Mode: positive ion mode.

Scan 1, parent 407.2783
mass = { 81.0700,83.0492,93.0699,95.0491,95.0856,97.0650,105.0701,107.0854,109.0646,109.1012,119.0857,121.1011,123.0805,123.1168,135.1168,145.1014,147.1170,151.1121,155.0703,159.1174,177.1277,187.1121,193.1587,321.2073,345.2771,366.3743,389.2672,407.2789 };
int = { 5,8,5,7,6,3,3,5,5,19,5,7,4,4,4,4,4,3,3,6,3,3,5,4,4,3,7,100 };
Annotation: Ion formula C24H39O5+; adduct and structure open. Confidence 1.00. Retention time: 613 s.

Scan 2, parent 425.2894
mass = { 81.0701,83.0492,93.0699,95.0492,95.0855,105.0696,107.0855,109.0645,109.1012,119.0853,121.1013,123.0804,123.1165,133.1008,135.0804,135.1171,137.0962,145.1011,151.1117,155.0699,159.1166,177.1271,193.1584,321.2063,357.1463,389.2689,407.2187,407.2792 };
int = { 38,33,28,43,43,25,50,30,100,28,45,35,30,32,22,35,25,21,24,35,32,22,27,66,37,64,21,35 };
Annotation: Ion formula C24H41O6+; adduct and structure open. Confidence 1.00. Retention time: 613 s.

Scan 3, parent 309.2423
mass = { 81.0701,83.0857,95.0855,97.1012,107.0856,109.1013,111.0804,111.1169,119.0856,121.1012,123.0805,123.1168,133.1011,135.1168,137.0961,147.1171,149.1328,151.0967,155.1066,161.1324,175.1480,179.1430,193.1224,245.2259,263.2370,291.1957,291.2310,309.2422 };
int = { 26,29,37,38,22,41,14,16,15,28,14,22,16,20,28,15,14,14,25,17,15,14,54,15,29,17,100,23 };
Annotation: Ion formula C19H33O3+; adduct and structure open. Confidence 0.99. Retention time: 608 s.

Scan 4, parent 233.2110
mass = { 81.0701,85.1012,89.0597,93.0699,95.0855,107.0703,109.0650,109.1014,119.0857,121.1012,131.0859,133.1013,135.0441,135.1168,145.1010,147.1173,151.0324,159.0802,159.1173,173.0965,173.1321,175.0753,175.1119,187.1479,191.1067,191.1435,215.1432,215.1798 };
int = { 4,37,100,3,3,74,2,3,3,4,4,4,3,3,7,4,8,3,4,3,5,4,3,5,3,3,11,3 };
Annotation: Likely formula C13H28O3 ([M+H]+, ion C13H29O3+). Confidence 0.96. Retention time: 600 s.
Structure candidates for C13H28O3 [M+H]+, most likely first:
  2-(2-nonoxyethoxy)ethanol, CCCCCCCCCOCCOCCO, p=27%
  2-[2-(7-methyloctoxy)ethoxy]ethanol, CC(C)CCCCCCOCCOCCO, p=10%
  something else, p=63%

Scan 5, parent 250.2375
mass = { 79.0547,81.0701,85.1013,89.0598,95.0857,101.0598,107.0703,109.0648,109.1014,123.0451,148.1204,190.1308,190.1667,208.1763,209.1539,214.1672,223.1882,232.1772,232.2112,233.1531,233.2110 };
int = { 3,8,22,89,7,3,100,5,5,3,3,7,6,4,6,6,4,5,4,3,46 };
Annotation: Likely formula C13H28O3 ([M+NH4]+, ion C13H32NO3+). Confidence 0.93. Retention time: 601 s.
Structure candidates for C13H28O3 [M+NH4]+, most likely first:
  2-(2-nonoxyethoxy)ethanol, CCCCCCCCCOCCOCCO, p=31%
  something else, p=69%

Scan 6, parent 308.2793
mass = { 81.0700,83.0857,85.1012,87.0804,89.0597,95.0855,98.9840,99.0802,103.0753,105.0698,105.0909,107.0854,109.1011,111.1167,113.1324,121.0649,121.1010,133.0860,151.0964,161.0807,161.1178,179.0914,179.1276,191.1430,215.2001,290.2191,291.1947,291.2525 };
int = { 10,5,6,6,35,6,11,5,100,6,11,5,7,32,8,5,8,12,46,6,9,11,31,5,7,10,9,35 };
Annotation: Likely formula C16H34O4 ([M+NH4]+, ion C16H38NO4+). Confidence 0.96. Retention time: 616 s.

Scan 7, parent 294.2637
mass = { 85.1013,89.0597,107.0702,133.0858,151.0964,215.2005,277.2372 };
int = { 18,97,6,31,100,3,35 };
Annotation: Likely formula C15H32O4 ([M+NH4]+, ion C15H36NO4+). Confidence 0.99. Retention time: 600 s.
Structure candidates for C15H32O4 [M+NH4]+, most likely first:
  2-[2-(2-nonoxyethoxy)ethoxy]ethanol, CCCCCCCCCOCCOCCOCCO, p=45%
  2-[2-[2-(7-methyloctoxy)ethoxy]ethoxy]ethanol, CC(C)CCCCCCOCCOCCOCCO, p=4%
  something else, p=51%

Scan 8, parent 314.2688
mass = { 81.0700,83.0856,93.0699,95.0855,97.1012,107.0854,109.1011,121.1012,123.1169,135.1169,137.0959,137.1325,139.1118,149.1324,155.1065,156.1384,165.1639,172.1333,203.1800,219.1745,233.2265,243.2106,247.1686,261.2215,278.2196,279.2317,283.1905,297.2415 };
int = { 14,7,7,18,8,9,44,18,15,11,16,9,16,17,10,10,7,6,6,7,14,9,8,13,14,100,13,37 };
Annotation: Ion formula C18H36NO3+; adduct and structure open. Confidence 1.00. Retention time: 615 s.

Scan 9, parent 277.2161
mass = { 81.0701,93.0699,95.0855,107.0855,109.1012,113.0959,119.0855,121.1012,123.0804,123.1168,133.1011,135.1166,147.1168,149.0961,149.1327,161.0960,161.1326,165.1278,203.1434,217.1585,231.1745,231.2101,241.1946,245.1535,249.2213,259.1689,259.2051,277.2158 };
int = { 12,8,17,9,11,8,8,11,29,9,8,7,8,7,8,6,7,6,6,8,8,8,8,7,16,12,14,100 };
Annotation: Ion formula C18H29O2+; adduct and structure open. Confidence 1.00. Retention time: 607 s.

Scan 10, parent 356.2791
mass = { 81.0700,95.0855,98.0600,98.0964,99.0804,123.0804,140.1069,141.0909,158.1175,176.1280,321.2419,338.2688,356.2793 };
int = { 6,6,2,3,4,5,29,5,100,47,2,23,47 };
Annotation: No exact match. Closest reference: a known compound, CC(C)CC1NC(=O)CCCCCCCC(C)OC(=O)CC1O ([M+H]+ 328.2482), shifted by +28.0313 (+C2H4). Likely C20H37NO4, observed as [M+H]+. The formula is firmer than the structure. Retention time: 595 s.

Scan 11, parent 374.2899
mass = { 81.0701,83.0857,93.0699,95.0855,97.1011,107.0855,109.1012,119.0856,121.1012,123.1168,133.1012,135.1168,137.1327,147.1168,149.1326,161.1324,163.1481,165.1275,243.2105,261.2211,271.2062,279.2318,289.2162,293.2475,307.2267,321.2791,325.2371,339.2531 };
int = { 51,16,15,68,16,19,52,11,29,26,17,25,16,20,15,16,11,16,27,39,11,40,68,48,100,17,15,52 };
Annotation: Ion formula C20H40NO5+; adduct and structure open. Confidence 1.00. Retention time: 616 s.

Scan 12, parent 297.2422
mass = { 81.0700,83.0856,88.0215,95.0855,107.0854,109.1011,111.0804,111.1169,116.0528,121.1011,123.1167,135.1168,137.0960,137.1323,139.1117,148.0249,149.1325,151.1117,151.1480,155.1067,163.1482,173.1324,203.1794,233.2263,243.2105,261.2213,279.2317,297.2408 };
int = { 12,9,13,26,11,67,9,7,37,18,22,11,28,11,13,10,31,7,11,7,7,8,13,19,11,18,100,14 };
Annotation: Ion formula C18H33O3+; adduct and structure open. Confidence 1.00. Possibly an in-source product of scan 8. Retention time: 614 s.

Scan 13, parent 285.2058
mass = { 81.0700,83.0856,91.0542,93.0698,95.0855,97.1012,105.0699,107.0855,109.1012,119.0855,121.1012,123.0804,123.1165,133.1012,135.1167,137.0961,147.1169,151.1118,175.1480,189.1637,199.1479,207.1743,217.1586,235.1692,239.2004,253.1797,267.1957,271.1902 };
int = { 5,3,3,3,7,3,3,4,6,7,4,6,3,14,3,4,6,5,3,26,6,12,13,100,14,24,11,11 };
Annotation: Likely formula C16H28O4 ([M+H]+, ion C16H29O4+). Confidence 0.88. Retention time: 605 s.

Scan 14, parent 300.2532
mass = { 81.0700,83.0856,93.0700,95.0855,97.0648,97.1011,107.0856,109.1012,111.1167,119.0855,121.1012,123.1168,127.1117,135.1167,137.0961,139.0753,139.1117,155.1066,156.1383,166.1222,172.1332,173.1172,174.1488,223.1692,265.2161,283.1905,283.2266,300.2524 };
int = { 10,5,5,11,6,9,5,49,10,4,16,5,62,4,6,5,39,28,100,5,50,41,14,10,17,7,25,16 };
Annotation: Ion formula C17H34NO3+; adduct and structure open. Confidence 0.99. Retention time: 602 s.

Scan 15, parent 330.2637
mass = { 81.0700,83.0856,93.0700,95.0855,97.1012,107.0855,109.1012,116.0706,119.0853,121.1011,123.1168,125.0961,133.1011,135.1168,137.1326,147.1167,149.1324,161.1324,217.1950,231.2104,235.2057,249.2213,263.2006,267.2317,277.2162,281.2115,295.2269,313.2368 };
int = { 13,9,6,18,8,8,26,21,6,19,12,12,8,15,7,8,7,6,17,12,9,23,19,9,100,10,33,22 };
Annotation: Ion formula C18H36NO4+; adduct and structure open. Confidence 1.00. Retention time: 608 s.

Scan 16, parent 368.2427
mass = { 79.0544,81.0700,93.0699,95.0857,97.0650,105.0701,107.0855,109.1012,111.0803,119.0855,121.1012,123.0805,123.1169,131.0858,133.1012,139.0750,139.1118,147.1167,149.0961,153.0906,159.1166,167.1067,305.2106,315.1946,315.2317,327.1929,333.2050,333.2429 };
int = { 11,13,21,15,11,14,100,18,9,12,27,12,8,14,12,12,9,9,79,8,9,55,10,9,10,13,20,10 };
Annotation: Likely formula C20H30O5 ([M+NH4]+, ion C20H34NO5+). Confidence 0.97. Retention time: 598 s.

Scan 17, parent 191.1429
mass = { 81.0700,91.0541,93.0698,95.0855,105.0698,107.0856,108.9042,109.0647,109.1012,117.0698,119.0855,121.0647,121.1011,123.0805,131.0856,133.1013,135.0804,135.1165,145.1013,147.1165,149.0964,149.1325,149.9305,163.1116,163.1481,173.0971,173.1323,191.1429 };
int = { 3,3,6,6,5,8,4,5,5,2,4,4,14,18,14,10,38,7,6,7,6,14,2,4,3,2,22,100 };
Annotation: Ion formula C13H19O+; adduct and structure open. Confidence 1.00. Retention time: 599 s.
Structure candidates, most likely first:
  4-(2,6,6-trimethylcyclohex-2-en-1-ylidene)but-3-en-2-one, CC(=O)C=C=C1C(C)=CCCC1(C)C as [M+H]+, p=13%
  hydroxy-beta-ionone, CC(=O)C=CC1=C(C)CC(O)CC1(C)C as [M+H-H2O]+, p=6%
  something else, p=81%

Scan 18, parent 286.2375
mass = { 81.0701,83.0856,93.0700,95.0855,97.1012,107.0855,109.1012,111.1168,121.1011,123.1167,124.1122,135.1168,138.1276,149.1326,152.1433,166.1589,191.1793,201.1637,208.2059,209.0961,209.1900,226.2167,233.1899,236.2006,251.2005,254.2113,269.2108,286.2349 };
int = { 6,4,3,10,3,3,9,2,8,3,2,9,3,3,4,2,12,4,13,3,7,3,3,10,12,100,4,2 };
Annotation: Ion formula C16H32NO3+; adduct and structure open. Confidence 1.00. Retention time: 599 s.

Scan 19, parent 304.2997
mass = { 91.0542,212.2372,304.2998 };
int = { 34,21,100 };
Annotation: Ion formula C21H38N+; adduct and structure open. Class: Benzene and substituted derivatives. Confidence 1.00. Retention time: 610 s.

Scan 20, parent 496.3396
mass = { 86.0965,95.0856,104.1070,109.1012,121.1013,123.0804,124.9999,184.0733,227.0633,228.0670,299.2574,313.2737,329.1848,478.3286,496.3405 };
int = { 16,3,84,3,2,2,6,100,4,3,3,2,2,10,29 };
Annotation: Fragments are those of a lysophosphatidylcholine. Mass fits LPC 16:0, C24H50NO7P, as [M+H]+. Retention time: 615 s.

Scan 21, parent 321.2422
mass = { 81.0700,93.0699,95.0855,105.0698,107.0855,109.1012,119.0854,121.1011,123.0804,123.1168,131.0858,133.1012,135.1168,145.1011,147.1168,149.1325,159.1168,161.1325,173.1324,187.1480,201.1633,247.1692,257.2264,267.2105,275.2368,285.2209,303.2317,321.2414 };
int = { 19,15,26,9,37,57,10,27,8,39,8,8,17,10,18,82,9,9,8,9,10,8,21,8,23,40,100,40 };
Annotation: Ion formula C20H33O3+; adduct and structure open. Confidence 1.00. Retention time: 613 s.

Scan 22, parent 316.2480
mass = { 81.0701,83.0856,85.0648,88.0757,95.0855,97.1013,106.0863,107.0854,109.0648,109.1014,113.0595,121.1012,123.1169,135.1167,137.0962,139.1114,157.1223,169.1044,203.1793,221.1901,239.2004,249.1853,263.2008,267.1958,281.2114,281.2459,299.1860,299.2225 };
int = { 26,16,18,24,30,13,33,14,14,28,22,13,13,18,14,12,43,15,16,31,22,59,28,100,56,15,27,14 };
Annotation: Ion formula C17H34NO4+; adduct and structure open. Confidence 1.00. Retention time: 611 s.

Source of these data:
Source given for the study: environmental samples
MS platform: Q Exactive
Study design: An inter-laboratory comparison of LC-MS/MS analysis of a surface dissolved organic matter (DOM) sample from a pier seawater collection, extracted by solid phase extraction. The runs compare different sample amounts or elution preparations of the same DOM extract.
Material: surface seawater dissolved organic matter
Extract: solid phase extraction (PPL)
Setting: pier surface seawater
Data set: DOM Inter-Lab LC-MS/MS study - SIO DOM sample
